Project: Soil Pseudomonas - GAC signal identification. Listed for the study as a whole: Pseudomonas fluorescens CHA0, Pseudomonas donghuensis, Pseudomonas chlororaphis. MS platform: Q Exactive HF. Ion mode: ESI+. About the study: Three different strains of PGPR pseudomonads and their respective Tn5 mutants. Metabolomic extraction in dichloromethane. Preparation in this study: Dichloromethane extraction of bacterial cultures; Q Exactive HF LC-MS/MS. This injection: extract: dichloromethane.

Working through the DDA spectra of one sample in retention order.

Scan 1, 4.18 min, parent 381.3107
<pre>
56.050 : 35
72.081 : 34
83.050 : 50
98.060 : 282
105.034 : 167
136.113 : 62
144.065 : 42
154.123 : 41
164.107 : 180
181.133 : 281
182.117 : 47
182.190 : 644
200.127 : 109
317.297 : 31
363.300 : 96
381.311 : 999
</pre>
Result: Likely formula C22H40N2O3 ([M+H]+, ion C22H41N2O3+). Estimated probability 0.87.
Chance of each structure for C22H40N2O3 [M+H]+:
- CC1(C)CC2(CC(C)(C)N1O)OC1(CCCCCCCCCCC1)NC2=O, p=0.29
- CC1(C)CC2(CC(C)(CO)N1)OC1(CCCCCCCCCCC1)NC2=O (in silico), p=0.04
- not listed, p=0.67
Annotated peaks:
- 381.311 = C22H41N2O3+ (precursor)
- 363.300 = C22H39N2O2+ (H2O lost)
- 200.127 = C10H18NO3+
- 182.190 = C12H24N+
- 182.117 = C10H16NO2+
- 181.133 = C10H17N2O+
- 164.107 = C10H14NO+
- 154.123 = C9H16NO+
- 144.065 = C6H10NO3+
- 136.113 = C9H14N+
- 105.034 = C7H5O+
- 98.060 = C5H8NO+
- 83.050 = C5H7O+
- 72.081 = C4H10N+
- 56.050 = C3H6N+

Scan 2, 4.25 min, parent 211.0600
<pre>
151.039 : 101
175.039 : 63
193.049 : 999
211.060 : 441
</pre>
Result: Level 3: C10H10O5 | [M+H]+ | 2,4-diacetylphloroglucinol or isomer | c1(O)c(C(C)=O)c(O)cc(O)c1C(C)=O. (Organic oxygen compounds > Organooxygen compounds).
Annotated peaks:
- 211.060 = C10H11O5+ (precursor)
- 193.049 = C10H9O4+ (H2O lost)
- 175.039 = C10H7O3+ (2 H2O lost)
- 151.039 = C8H7O3+ (C2H4O2 lost)

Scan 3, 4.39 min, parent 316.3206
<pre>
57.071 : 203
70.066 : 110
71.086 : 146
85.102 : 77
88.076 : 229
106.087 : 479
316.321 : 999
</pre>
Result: The ion is C19H42NO2+. Estimated probability 1.00.
Annotated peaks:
- 316.321 = C19H42NO2+ (precursor)
- 85.102 = C6H13+
- 71.086 = C5H11+
- 57.071 = C4H9+

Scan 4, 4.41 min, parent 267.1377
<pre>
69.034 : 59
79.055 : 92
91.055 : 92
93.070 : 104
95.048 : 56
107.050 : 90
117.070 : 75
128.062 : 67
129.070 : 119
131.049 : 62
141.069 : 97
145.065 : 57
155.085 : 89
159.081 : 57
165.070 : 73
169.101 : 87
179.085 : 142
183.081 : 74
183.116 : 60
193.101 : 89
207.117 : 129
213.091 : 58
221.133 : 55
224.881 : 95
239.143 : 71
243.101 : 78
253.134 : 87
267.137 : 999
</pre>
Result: The ion is C18H19O2+. Estimated probability 0.99.
Annotated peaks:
- 267.137 = C18H19O2+ (precursor)
- 239.143 = C17H19O+ (CO lost)
- 221.133 = C17H17+ (CH2O2 lost)
- 213.091 = C14H13O2+ (C4H6 lost)
- 207.117 = C16H15+ (C2H4O2 lost)
- 193.101 = C15H13+ (C3H6O2 lost)
- 183.116 = C14H15+ (C4H4O2 lost)
- 183.081 = C13H11O+ (C5H8O lost)
- 179.085 = C14H11+ (C4H8O2 lost)
- 169.101 = C13H13+ (C5H6O2 lost)
- 165.070 = C13H9+
- 159.081 = C11H11O+
- 155.085 = C12H11+
- 145.065 = C10H9O+
- 141.069 = C11H9+
- 131.049 = C9H7O+
- 129.070 = C10H9+
- 128.062 = C10H8+•
- 117.070 = C9H9+
- 107.050 = C7H7O+
- 95.048 = C6H7O+
- 93.070 = C7H9+
- 91.055 = C7H7+
- 79.055 = C6H7+
- 69.034 = C4H5O+

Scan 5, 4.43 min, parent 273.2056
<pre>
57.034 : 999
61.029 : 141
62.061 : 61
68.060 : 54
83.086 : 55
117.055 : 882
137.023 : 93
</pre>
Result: Likely formula C15H28O4 ([M+H]+, ion C15H29O4+). Estimated probability 0.93.
Chance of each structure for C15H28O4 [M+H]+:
- (2-nonyl-1,3-dioxolan-4-yl)methyl acetate, CCCCCCCCCC1OCC(COC(C)=O)O1, p=0.43
- not listed, p=0.57
Annotated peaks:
- 117.055 = C5H9O3+
- 83.086 = C6H11+
- 61.029 = C2H5O2+
- 57.034 = C3H5O+
